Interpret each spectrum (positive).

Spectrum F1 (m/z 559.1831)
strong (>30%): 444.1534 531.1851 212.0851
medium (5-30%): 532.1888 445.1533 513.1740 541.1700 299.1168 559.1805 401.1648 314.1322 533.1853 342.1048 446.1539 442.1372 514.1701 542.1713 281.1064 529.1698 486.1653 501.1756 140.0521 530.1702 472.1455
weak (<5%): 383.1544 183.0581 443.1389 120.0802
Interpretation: Likely formula C25H30N6O5S2 ([M+H]+, ion C25H31N6O5S2+). RT 1023 s.
Peak formulas, by exact mass: 120.0802: C8H10N+; 140.0521: C7H10NS+; 183.0581: C8H11N2OS+; 212.0851: C9H14N3OS+; 299.1168: C12H19N4O3S+; 442.1372: C21H24N5O2S2+; 443.1389: C21H23N4O5S+; 445.1533: C21H25N4O5S+; 513.1740: C24H29N6O3S2+ (loss of CH2O2); 529.1698: C24H29N6O4S2+ (loss of CH2O); 531.1851: C24H31N6O4S2+ (loss of CO); 541.1700: C25H29N6O4S2+ (loss of H2O); 559.1805: C25H31N6O5S2+ (precursor)

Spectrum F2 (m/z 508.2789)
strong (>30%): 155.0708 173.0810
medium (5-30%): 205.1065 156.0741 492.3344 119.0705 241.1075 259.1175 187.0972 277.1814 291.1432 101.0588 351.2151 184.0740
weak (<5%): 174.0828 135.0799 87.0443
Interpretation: Likely formula C23H38O11 ([M+NH4]+, ion C23H42NO11+). Likely class: Carboxylic acids and derivatives. RT 1063 s.
Peak formulas, by exact mass: 87.0443: C4H7O2+; 101.0588: C5H9O2+; 119.0705: C5H11O3+; 135.0799: C9H11O+; 155.0708: C8H11O3+; 173.0810: C8H13O4+; 187.0972: C9H15O4+; 205.1065: C9H17O5+; 241.1075: C12H17O5+; 259.1175: C12H19O6+; 291.1432: C13H23O7+

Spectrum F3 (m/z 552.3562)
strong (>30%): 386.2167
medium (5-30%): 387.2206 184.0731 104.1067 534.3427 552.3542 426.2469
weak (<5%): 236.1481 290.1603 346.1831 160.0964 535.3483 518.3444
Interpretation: No annotation. RT 1186 s.

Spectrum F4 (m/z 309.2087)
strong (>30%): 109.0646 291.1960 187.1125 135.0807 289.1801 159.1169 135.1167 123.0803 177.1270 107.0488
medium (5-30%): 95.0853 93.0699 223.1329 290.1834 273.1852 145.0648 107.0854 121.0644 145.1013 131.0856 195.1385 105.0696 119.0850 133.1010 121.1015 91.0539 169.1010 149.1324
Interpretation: Ion formula C18H29O4+; adduct and structure open. RT 1143 s.
Peak formulas, by exact mass: 91.0539: C7H7+; 93.0699: C7H9+; 95.0853: C7H11+; 105.0696: C8H9+; 107.0488: C7H7O+; 107.0854: C8H11+; 109.0646: C7H9O+; 119.0850: C9H11+; 121.0644: C8H9O+; 121.1015: C9H13+; 123.0803: C8H11O+; 131.0856: C10H11+; 133.1010: C10H13+; 135.0807: C9H11O+; 135.1167: C10H15+; 145.0648: C10H9O+; 145.1013: C11H13+; 149.1324: C11H17+; 159.1169: C12H15+; 169.1010: C13H13+; 177.1270: C12H17O+; 195.1385: C12H19O2+; 223.1329: C13H19O3+ (loss of C5H10O); 273.1852: C18H25O2+ (loss of 2 H2O); 291.1960: C18H27O3+ (loss of H2O)

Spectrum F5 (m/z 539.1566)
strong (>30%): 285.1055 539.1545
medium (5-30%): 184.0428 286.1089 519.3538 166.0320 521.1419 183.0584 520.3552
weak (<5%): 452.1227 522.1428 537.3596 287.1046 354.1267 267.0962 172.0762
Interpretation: Unassigned. RT 1159 s.

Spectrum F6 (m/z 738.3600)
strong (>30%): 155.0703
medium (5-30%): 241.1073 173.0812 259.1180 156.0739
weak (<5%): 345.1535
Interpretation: Likely formula C33H52O17 ([M+NH4]+, ion C33H56NO17+). RT 1220 s.
Candidates for C33H52O17 [M+NH4]+, with the chance of each: COC(=O)CC(C)OC(=O)CC(C)OC(=O)CC(C)OC(=O)CC(C)OC(=O)CC(C)OC(=O)CC(C)OC(=O)CC(C)OC(=O)CC(C)O (in silico): 0.19; not listed: 0.81
Peak formulas, by exact mass: 155.0703: C8H11O3+; 173.0812: C8H13O4+; 241.1073: C12H17O5+; 259.1180: C12H19O6+

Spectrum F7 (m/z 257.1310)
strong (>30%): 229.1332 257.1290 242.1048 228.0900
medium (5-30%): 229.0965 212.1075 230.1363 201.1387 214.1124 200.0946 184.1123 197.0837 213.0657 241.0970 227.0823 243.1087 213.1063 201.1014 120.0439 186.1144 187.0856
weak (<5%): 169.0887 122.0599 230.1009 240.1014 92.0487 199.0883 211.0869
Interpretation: Ion formula C15H17N2O2+; adduct and structure open. RT 1031 s.
Peak formulas, by exact mass: 120.0439: C7H6NO+; 122.0599: C7H8NO+; 184.1123: C13H14N+ (loss of C2H3NO2); 187.0856: C11H11N2O+ (loss of C4H6O); 200.0946: C12H12N2O+•; 201.1014: C12H13N2O+ (loss of C3H4O); 201.1387: C13H17N2+ (loss of C2O2); 212.1075: C14H14NO+ (loss of CH3NO); 213.0657: C12H9N2O2+ (loss of C3H8); 227.0823: C13H11N2O2+ (loss of C2H6); 228.0900: C13H12N2O2+•; 229.0965: C13H13N2O2+ (loss of C2H4); 229.1332: C14H17N2O+ (loss of CO); 241.0970: C14H13N2O2+ (loss of CH4); 242.1048: C14H14N2O2+•; 257.1290: C15H17N2O2+ (precursor)

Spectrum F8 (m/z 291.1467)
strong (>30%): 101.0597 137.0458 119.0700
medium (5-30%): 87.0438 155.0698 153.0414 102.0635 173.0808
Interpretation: Likely formula C13H22O7 ([M+H]+, ion C13H23O7+). RT 861 s.
Candidates for C13H22O7 [M+H]+, with the chance of each: COC(=O)CC(C)OC(=O)CC(C)OC(=O)CC(C)O: 0.31; not listed: 0.69
Peak formulas, by exact mass: 87.0438: C4H7O2+; 101.0597: C5H9O2+; 119.0700: C5H11O3+; 155.0698: C8H11O3+; 173.0808: C8H13O4+

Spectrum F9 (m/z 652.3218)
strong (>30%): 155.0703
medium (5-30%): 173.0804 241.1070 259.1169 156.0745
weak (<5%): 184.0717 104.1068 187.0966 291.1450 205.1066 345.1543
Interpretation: Likely formula C29H46O15 ([M+NH4]+, ion C29H50NO15+). RT 1181 s.
Candidates for C29H46O15 [M+NH4]+, with the chance of each: COC(=O)CC(C)OC(=O)CC(C)OC(=O)CC(C)OC(=O)CC(C)OC(=O)CC(C)OC(=O)CC(C)OC(=O)CC(C)O (in silico): 0.15; not listed: 0.85
Peak formulas, by exact mass: 155.0703: C8H11O3+; 173.0804: C8H13O4+; 241.1070: C12H17O5+; 259.1169: C12H19O6+

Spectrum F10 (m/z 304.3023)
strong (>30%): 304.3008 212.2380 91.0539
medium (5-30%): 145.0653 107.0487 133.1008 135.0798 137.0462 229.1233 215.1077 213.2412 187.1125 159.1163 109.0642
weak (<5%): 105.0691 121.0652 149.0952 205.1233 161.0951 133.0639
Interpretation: Ion formula C21H38N+; adduct and structure open. Likely class: Benzene and substituted derivatives. RT 1099 s.
Peak formulas, by exact mass: 91.0539: C7H7+; 105.0691: C8H9+; 133.1008: C10H13+; 159.1163: C12H15+; 212.2380: C14H30N+ (loss of C7H8); 304.3008: C21H38N+ (precursor)

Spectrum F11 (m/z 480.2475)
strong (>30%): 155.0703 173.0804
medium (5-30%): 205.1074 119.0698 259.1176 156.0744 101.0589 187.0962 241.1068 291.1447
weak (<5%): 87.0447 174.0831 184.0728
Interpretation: Likely formula C21H34O11 ([M+NH4]+, ion C21H38NO11+). RT 1067 s.
Candidates for C21H34O11 [M+NH4]+, with the chance of each: COC(=O)CC(C)OC(=O)CC(C)OC(=O)CC(C)OC(=O)CC(C)OC(=O)CC(C)O (in silico): 0.18; not listed: 0.82
Peak formulas, by exact mass: 87.0447: C4H7O2+; 101.0589: C5H9O2+; 119.0698: C5H11O3+; 155.0703: C8H11O3+; 173.0804: C8H13O4+; 187.0962: C9H15O4+; 205.1074: C9H17O5+; 241.1068: C12H17O5+; 259.1176: C12H19O6+; 291.1447: C13H23O7+

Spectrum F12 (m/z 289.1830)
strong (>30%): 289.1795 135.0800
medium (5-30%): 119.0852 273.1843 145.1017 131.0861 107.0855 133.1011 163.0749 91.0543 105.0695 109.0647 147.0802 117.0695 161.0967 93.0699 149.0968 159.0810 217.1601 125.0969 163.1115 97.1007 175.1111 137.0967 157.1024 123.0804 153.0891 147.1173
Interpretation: Ion formula C18H25O3+; adduct and structure open. RT 1167 s.
Peak formulas, by exact mass: 91.0543: C7H7+; 93.0699: C7H9+; 97.1007: C7H13+; 105.0695: C8H9+; 107.0855: C8H11+; 109.0647: C7H9O+; 117.0695: C9H9+; 119.0852: C9H11+; 123.0804: C8H11O+; 125.0969: C8H13O+; 131.0861: C10H11+; 133.1011: C10H13+; 135.0800: C9H11O+; 137.0967: C9H13O+; 145.1017: C11H13+; 147.0802: C10H11O+; 147.1173: C11H15+; 149.0968: C10H13O+; 159.0810: C11H11O+; 161.0967: C11H13O+; 163.0749: C10H11O2+; 163.1115: C11H15O+; 175.1111: C12H15O+; 289.1795: C18H25O3+ (precursor)

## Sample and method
Source given for the study: freshwater phytoplankton environmental sample
Mass spectrometer: impact
Study design: Phytoplankton and cyanopeptide profiles were studied in three hypertrophic fishponds sampled monthly from April to September. Plankton-net biomass extracts were analysed by LC-MS/MS and GNPS molecular networking.
This injection: material: plankton net biomass from pond surface water; method: C18 reversed-phase, ESI positive, Bruker Impact HD QTOF; extract: 75% methanol in water; setting: eutrophic fishpond
Project: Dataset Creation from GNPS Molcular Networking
